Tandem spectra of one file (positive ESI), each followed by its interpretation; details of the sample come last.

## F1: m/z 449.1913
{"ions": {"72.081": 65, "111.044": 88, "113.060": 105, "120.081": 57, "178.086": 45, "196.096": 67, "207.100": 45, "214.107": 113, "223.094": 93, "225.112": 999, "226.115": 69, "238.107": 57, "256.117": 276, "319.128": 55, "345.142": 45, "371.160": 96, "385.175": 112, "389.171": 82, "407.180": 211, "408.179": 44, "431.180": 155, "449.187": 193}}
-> Ion C22H29N2O8+, likely [M+H]+ of C22H28N2O8; structure open. Confidence 0.78. Eluted at 3.7 min.
Peak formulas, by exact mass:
- 72.081 C4H10N+
- 111.044 C6H7O2+
- 113.060 C6H9O2+
- 120.081 C8H10N+
- 178.086 C10H12NO2+
- 196.096 C10H14NO3+
- 214.107 C10H16NO4+
- 225.112 C12H17O4+
- 238.107 C12H16NO4+
- 256.117 C12H18NO5+
- 319.128 C16H19N2O5+
- 371.160 C20H23N2O5+
- 385.175 C21H25N2O5+
- 389.171 C20H25N2O6+
- 407.180 C20H27N2O7+
- 431.180 C22H27N2O7+
- 449.187 C22H29N2O8+ precursor

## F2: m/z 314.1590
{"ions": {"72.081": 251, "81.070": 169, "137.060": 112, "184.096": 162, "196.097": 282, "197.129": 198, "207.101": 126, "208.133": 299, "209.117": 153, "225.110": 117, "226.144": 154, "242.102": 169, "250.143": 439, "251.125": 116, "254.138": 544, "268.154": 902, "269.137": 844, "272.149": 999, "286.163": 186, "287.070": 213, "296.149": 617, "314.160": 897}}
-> Ion C15H24NO6+, likely [M+H]+ of C15H23NO6; structure open. Confidence 0.84. Eluted at 3.7 min.
Peak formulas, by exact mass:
- 72.081 C4H10N+
- 81.070 C6H9+
- 137.060 C8H9O2+
- 184.096 C9H14NO3+
- 196.097 C10H14NO3+
- 207.101 C12H15O3+
- 208.133 C12H18NO2+
- 209.117 C12H17O3+
- 226.144 C12H20NO3+
- 242.102 C11H16NO5+
- 250.143 C14H20NO3+
- 254.138 C13H20NO4+
- 268.154 C14H22NO4+
- 269.137 C14H21O5+
- 272.149 C13H22NO5+
- 296.149 C15H22NO5+
- 314.160 C15H24NO6+ precursor

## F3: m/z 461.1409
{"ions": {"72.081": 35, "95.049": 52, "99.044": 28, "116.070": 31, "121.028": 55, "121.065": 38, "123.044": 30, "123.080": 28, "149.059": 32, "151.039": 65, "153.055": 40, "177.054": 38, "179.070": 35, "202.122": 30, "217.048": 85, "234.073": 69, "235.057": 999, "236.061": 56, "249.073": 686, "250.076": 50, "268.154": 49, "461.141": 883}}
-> Ion C21H26NaO10+, likely [M+Na]+ of C21H26O10; structure open. Confidence 0.97. Eluted at 3.7 min.
Peak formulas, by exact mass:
- 95.049 C6H7O+
- 121.028 C7H5O2+
- 151.039 C8H7O3+
- 217.048 C10H10NaO4+
- 235.057 C10H12NaO5+
- 249.073 C11H14NaO5+
- 461.141 C21H26NaO10+ precursor

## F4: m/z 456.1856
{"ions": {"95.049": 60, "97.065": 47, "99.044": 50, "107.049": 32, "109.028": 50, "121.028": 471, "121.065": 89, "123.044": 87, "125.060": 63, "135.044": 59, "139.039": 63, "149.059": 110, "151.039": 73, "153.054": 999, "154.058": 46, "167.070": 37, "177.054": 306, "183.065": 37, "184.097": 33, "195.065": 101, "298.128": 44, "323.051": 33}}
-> Ion C21H30NO10+, likely [M+NH4]+ of C21H26O10; structure open. Confidence 0.99. Eluted at 3.7 min.
Peak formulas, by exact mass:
- 95.049 C6H7O+
- 97.065 C6H9O+
- 99.044 C5H7O2+
- 109.028 C6H5O2+
- 121.028 C7H5O2+
- 121.065 C8H9O+
- 123.044 C7H7O2+
- 125.060 C7H9O2+
- 135.044 C8H7O2+
- 139.039 C7H7O3+
- 149.059 C9H9O2+
- 151.039 C8H7O3+
- 153.054 C8H9O3+
- 177.054 C10H9O3+
- 195.065 C10H11O4+
- 298.128 C14H20NO6+

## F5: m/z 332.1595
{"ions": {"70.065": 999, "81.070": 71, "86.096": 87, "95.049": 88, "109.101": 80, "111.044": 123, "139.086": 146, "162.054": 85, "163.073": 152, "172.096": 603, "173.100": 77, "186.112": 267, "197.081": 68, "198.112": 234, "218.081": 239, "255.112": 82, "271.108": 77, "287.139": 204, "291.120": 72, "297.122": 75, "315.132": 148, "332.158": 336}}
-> Ion C17H22N3O4+, likely [M+H]+ of C17H21N3O4; structure open. Confidence 0.88. Eluted at 3.8 min.
Structure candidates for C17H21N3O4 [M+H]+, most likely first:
- C=C(NC(=O)C1CCCN1)C(=O)NC(Cc1ccccc1)C(=O)O (in silico): 0.11
- not listed: 0.89
Peak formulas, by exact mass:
- 70.065 C4H8N+
- 81.070 C6H9+
- 86.096 C5H12N+
- 95.049 C6H7O+
- 109.101 C8H13+
- 111.044 C6H7O2+
- 139.086 C7H11N2O+
- 162.054 C9H8NO2+
- 172.096 C8H14NO3+
- 186.112 C9H16NO3+
- 197.081 C10H13O4+
- 198.112 C10H16NO3+
- 218.081 C12H12NO3+
- 255.112 C15H15N2O2+
- 271.108 C15H15N2O3+
- 287.139 C16H19N2O3+
- 297.122 C17H17N2O3+
- 315.132 C17H19N2O4+
- 332.158 C17H22N3O4+ precursor

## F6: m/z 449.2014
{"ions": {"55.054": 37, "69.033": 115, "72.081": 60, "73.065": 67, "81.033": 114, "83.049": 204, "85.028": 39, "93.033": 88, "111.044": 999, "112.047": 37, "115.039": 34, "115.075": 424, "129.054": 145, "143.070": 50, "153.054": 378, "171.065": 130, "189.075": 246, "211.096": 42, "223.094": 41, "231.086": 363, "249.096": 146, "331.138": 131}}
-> Ion C20H33O11+, likely [M+H]+ of C20H32O11; structure open. Confidence 0.98. Eluted at 3.8 min.
Peak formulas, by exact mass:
- 69.033 C4H5O+
- 73.065 C4H9O+
- 81.033 C5H5O+
- 83.049 C5H7O+
- 93.033 C6H5O+
- 111.044 C6H7O2+
- 115.075 C6H11O2+
- 129.054 C6H9O3+
- 143.070 C7H11O3+
- 153.054 C8H9O3+
- 171.065 C8H11O4+
- 189.075 C8H13O5+
- 211.096 C11H15O4+
- 231.086 C10H15O6+
- 249.096 C10H17O7+
- 331.138 C15H23O8+

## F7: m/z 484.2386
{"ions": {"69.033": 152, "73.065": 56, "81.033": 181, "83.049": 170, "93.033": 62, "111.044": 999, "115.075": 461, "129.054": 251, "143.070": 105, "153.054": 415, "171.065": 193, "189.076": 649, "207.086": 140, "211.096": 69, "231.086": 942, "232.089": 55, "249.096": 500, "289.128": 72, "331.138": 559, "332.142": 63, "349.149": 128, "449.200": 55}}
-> Ion C20H38NO12+, likely [M+NH4]+ of C20H34O12; structure open. Confidence 1.00. Eluted at 3.8 min.
Peak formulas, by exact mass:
- 69.033 C4H5O+
- 73.065 C4H9O+
- 81.033 C5H5O+
- 83.049 C5H7O+
- 93.033 C6H5O+
- 111.044 C6H7O2+
- 115.075 C6H11O2+
- 129.054 C6H9O3+
- 143.070 C7H11O3+
- 153.054 C8H9O3+
- 171.065 C8H11O4+
- 189.076 C8H13O5+
- 207.086 C8H15O6+
- 211.096 C11H15O4+
- 231.086 C10H15O6+
- 249.096 C10H17O7+
- 289.128 C13H21O7+
- 349.149 C15H25O9+
- 449.200 C20H33O11+

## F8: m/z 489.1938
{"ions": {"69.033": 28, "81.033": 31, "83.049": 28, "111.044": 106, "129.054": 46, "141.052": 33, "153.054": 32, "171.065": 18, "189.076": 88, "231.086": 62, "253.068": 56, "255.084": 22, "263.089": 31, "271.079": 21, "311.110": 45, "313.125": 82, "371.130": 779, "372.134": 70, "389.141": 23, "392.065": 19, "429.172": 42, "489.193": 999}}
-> Ion C20H34NaO12+, likely [M+Na]+ of C20H34O12; structure open. Confidence 0.99. Eluted at 3.8 min.
Peak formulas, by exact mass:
- 111.044 C6H7O2+
- 129.054 C6H9O3+
- 141.052 C5H10NaO3+
- 153.054 C8H9O3+
- 189.076 C8H13O5+
- 231.086 C10H15O6+
- 253.068 C10H14NaO6+
- 311.110 C13H20NaO7+
- 313.125 C13H22NaO7+
- 371.130 C15H24NaO9+
- 429.172 C18H30NaO10+
- 489.193 C20H34NaO12+ precursor

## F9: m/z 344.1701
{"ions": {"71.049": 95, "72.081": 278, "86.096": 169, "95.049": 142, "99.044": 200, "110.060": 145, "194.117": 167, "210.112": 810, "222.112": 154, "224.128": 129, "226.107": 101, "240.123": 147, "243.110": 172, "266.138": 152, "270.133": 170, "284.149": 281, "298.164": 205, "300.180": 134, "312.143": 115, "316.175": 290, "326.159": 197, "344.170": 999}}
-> Composition C16H26NO7+; not identified further. Confidence 1.00. Eluted at 3.9 min.
Peak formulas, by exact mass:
- 71.049 C4H7O+
- 72.081 C4H10N+
- 86.096 C5H12N+
- 95.049 C6H7O+
- 99.044 C5H7O2+
- 110.060 C6H8NO+
- 194.117 C11H16NO2+
- 210.112 C11H16NO3+
- 222.112 C12H16NO3+
- 224.128 C12H18NO3+
- 226.107 C11H16NO4+
- 240.123 C12H18NO4+
- 243.110 C11H17NO5+•
- 266.138 C14H20NO4+
- 270.133 C13H20NO5+
- 284.149 C14H22NO5+
- 298.164 C15H24NO5+
- 300.180 C15H26NO5+
- 312.143 C15H22NO6+
- 316.175 C15H26NO6+
- 326.159 C16H24NO6+
- 344.170 C16H26NO7+ precursor

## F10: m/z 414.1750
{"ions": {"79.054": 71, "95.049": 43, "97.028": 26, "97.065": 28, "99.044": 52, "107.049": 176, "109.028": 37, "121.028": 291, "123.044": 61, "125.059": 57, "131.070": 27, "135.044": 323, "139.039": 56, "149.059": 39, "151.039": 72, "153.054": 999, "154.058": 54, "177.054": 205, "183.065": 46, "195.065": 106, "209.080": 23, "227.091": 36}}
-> Ion C19H28NO9+, likely [M+NH4]+ of C19H24O9; structure open. Confidence 0.99. Eluted at 3.9 min.
Peak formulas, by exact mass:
- 79.054 C6H7+
- 95.049 C6H7O+
- 99.044 C5H7O2+
- 107.049 C7H7O+
- 121.028 C7H5O2+
- 123.044 C7H7O2+
- 125.059 C7H9O2+
- 135.044 C8H7O2+
- 139.039 C7H7O3+
- 151.039 C8H7O3+
- 153.054 C8H9O3+
- 177.054 C10H9O3+
- 183.065 C9H11O4+
- 195.065 C10H11O4+

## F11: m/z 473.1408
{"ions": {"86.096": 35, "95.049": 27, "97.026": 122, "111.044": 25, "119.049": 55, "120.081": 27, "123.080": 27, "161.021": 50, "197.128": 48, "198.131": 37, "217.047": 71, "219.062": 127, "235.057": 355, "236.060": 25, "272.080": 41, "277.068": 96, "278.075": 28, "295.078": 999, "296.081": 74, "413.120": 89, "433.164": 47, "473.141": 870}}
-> Ion C22H26NaO10+, likely [M+Na]+ of C22H26O10; structure open. Confidence 0.98. Eluted at 4.0 min.
Peak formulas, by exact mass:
- 97.026 C3H6NaO2+
- 119.049 C8H7O+
- 161.021 C7H6NaO3+
- 217.047 C10H10NaO4+
- 219.062 C10H12NaO4+
- 235.057 C10H12NaO5+
- 277.068 C12H14NaO6+
- 295.078 C12H16NaO7+
- 413.120 C20H22NaO8+
- 473.141 C22H26NaO10+ precursor

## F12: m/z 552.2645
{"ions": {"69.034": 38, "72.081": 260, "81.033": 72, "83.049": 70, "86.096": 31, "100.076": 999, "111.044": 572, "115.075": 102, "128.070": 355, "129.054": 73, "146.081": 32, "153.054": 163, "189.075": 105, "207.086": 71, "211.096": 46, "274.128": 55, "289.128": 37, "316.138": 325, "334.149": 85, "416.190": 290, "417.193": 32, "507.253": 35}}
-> Ion C24H42NO13+, likely [M+H]+ of C24H41NO13; structure open. Class: Carboxylic acids and derivatives. Confidence 0.95. Eluted at 4.1 min.
Peak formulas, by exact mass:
- 72.081 C4H10N+
- 81.033 C5H5O+
- 83.049 C5H7O+
- 100.076 C5H10NO+
- 111.044 C6H7O2+
- 115.075 C6H11O2+
- 128.070 C6H10NO2+
- 129.054 C6H9O3+
- 153.054 C8H9O3+
- 189.075 C8H13O5+
- 207.086 C8H15O6+
- 211.096 C11H15O4+
- 274.128 C12H20NO6+
- 316.138 C14H22NO7+
- 334.149 C14H24NO8+
- 416.190 C19H30NO9+

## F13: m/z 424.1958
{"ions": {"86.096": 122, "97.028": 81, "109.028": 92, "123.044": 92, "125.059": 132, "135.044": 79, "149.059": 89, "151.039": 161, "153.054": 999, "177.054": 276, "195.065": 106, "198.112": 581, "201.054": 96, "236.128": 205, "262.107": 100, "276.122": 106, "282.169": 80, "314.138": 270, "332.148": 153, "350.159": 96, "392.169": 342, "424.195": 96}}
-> Composition C21H30NO8+; not identified further. Confidence 0.99. Eluted at 4.1 min.
Peak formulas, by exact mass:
- 86.096 C5H12N+
- 97.028 C5H5O2+
- 109.028 C6H5O2+
- 123.044 C7H7O2+
- 125.059 C7H9O2+
- 135.044 C8H7O2+
- 149.059 C9H9O2+
- 151.039 C8H7O3+
- 153.054 C8H9O3+
- 177.054 C10H9O3+
- 195.065 C10H11O4+
- 198.112 C10H16NO3+
- 201.054 C12H9O3+
- 236.128 C13H18NO3+
- 262.107 C14H16NO4+
- 276.122 C15H18NO4+
- 282.169 C15H24NO4+
- 314.138 C18H20NO4+
- 332.148 C18H22NO5+
- 350.159 C18H24NO6+
- 392.169 C20H26NO7+
- 424.195 C21H30NO8+ precursor

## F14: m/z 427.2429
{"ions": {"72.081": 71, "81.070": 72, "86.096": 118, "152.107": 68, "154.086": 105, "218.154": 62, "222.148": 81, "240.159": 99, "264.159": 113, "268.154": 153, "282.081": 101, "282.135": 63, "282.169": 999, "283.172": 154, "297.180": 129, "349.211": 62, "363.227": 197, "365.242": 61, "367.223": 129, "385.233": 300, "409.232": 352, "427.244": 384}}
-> Ion C21H35N2O7+, likely [M+H]+ of C21H34N2O7; structure open. Class: Carboxylic acids and derivatives. Confidence 0.93. Eluted at 4.1 min.
Peak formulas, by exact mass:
- 72.081 C4H10N+
- 81.070 C6H9+
- 86.096 C5H12N+
- 152.107 C9H14NO+
- 154.086 C8H12NO2+
- 218.154 C14H20NO+
- 222.148 C13H20NO2+
- 240.159 C13H22NO3+
- 264.159 C15H22NO3+
- 268.154 C14H22NO4+
- 282.169 C15H24NO4+
- 297.180 C15H25N2O4+
- 349.211 C19H29N2O4+
- 363.227 C20H31N2O4+
- 365.242 C20H33N2O4+
- 367.223 C19H31N2O5+
- 385.233 C19H33N2O6+
- 409.232 C21H33N2O6+
- 427.244 C21H35N2O7+ precursor

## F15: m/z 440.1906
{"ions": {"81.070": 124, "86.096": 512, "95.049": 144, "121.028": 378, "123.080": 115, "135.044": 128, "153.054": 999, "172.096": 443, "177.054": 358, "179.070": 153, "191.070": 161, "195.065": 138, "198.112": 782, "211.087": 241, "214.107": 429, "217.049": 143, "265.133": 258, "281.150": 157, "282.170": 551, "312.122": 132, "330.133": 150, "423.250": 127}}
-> Composition C21H30NO9+; not identified further. Confidence 0.94. Eluted at 4.2 min.
Peak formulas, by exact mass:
- 81.070 C6H9+
- 86.096 C5H12N+
- 95.049 C6H7O+
- 121.028 C7H5O2+
- 123.080 C8H11O+
- 135.044 C8H7O2+
- 153.054 C8H9O3+
- 172.096 C8H14NO3+
- 177.054 C10H9O3+
- 179.070 C10H11O3+
- 191.070 C11H11O3+
- 195.065 C10H11O4+
- 198.112 C10H16NO3+
- 214.107 C10H16NO4+
- 217.049 C12H9O4+
- 282.170 C15H24NO4+
- 312.122 C18H18NO4+
- 330.133 C18H20NO5+

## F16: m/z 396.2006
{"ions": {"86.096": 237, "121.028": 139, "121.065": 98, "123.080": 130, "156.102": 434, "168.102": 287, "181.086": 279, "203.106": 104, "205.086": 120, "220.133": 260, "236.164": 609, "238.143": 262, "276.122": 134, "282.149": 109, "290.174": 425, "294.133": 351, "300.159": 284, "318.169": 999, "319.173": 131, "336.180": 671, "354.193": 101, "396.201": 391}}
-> Composition C20H30NO7+; not identified further. Confidence 0.97. Eluted at 4.2 min.
Peak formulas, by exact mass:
- 86.096 C5H12N+
- 121.028 C7H5O2+
- 121.065 C8H9O+
- 123.080 C8H11O+
- 156.102 C8H14NO2+
- 168.102 C9H14NO2+
- 181.086 C10H13O3+
- 203.106 C13H15O2+
- 205.086 C12H13O3+
- 220.133 C13H18NO2+
- 236.164 C14H22NO2+
- 238.143 C13H20NO3+
- 276.122 C15H18NO4+
- 282.149 C18H20NO2+
- 290.174 C17H24NO3+
- 294.133 C15H20NO5+
- 300.159 C18H22NO3+
- 318.169 C18H24NO4+
- 336.180 C18H26NO5+
- 396.201 C20H30NO7+ precursor

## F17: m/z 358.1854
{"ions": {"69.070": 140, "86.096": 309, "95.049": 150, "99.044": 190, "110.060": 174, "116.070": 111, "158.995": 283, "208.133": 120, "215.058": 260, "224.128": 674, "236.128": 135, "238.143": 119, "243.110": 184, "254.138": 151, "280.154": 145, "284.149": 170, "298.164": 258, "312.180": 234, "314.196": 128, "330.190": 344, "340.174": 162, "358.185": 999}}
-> Composition C17H28NO7+; not identified further. Confidence 0.99. Eluted at 4.2 min.
Peak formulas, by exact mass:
- 69.070 C5H9+
- 86.096 C5H12N+
- 95.049 C6H7O+
- 99.044 C5H7O2+
- 110.060 C6H8NO+
- 116.070 C5H10NO2+
- 208.133 C12H18NO2+
- 224.128 C12H18NO3+
- 236.128 C13H18NO3+
- 238.143 C13H20NO3+
- 243.110 C11H17NO5+•
- 254.138 C13H20NO4+
- 280.154 C15H22NO4+
- 284.149 C14H22NO5+
- 298.164 C15H24NO5+
- 312.180 C16H26NO5+
- 314.196 C16H28NO5+
- 330.190 C16H28NO6+
- 340.174 C17H26NO6+
- 358.185 C17H28NO7+ precursor

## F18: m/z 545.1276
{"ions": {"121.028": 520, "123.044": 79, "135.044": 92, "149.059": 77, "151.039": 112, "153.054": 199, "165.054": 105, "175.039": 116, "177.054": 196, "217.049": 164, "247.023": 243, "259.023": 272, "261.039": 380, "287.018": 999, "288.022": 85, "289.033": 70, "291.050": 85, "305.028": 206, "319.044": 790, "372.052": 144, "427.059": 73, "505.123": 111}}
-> Best ion formula, uncertain: C26H25O13+. Confidence 0.83. Eluted at 4.2 min.
Peak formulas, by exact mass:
- 121.028 C7H5O2+
- 123.044 C7H7O2+
- 135.044 C8H7O2+
- 149.059 C9H9O2+
- 151.039 C8H7O3+
- 153.054 C8H9O3+
- 165.054 C9H9O3+
- 175.039 C10H7O3+
- 177.054 C10H9O3+
- 217.049 C12H9O4+
- 247.023 C12H7O6+
- 259.023 C13H7O6+
- 261.039 C13H9O6+
- 289.033 C14H9O7+
- 291.050 C14H11O7+
- 305.028 C14H9O8+
- 319.044 C15H11O8+

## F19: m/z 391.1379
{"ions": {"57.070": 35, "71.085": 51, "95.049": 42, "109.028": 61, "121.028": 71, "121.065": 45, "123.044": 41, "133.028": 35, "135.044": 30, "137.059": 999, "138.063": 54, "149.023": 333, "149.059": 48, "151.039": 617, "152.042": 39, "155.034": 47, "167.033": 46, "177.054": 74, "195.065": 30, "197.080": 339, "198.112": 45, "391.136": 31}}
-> Composition C20H23O8+; not identified further. Confidence 1.00. Eluted at 4.3 min.
Peak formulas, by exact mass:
- 71.085 C5H11+
- 95.049 C6H7O+
- 109.028 C6H5O2+
- 121.028 C7H5O2+
- 121.065 C8H9O+
- 123.044 C7H7O2+
- 137.059 C8H9O2+
- 149.023 C8H5O3+
- 149.059 C9H9O2+
- 151.039 C8H7O3+
- 155.034 C7H7O4+
- 167.033 C8H7O4+
- 177.054 C10H9O3+
- 197.080 C10H13O4+
- 391.136 C20H23O8+ precursor

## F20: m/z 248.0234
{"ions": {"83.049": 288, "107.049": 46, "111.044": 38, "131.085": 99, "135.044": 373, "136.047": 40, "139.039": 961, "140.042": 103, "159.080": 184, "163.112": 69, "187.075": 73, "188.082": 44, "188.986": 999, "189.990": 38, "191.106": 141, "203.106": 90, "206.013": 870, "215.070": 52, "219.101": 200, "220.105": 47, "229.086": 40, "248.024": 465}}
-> Ion C10H12Cl2NO2+, likely [M+H]+ of C10H11Cl2NO2; structure open. Confidence 0.99. Eluted at 4.3 min.
Peak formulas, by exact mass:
- 83.049 C5H7O+
- 107.049 C7H7O+
- 131.085 C10H11+
- 135.044 C8H7O2+
- 188.986 C8H7Cl2O+
- 206.013 C8H10Cl2NO+
- 248.024 C10H12Cl2NO2+ precursor

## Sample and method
Species: Alternaria
Acquired on: Q Exactive
Time: 3 weeks
Method: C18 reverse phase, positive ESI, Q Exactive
Material: fungal culture extract
Extract: ethyl acetate
Dataset: Chemical and Genetic Fungal Diversity
Keywords: LCMS, ALTERNARIA
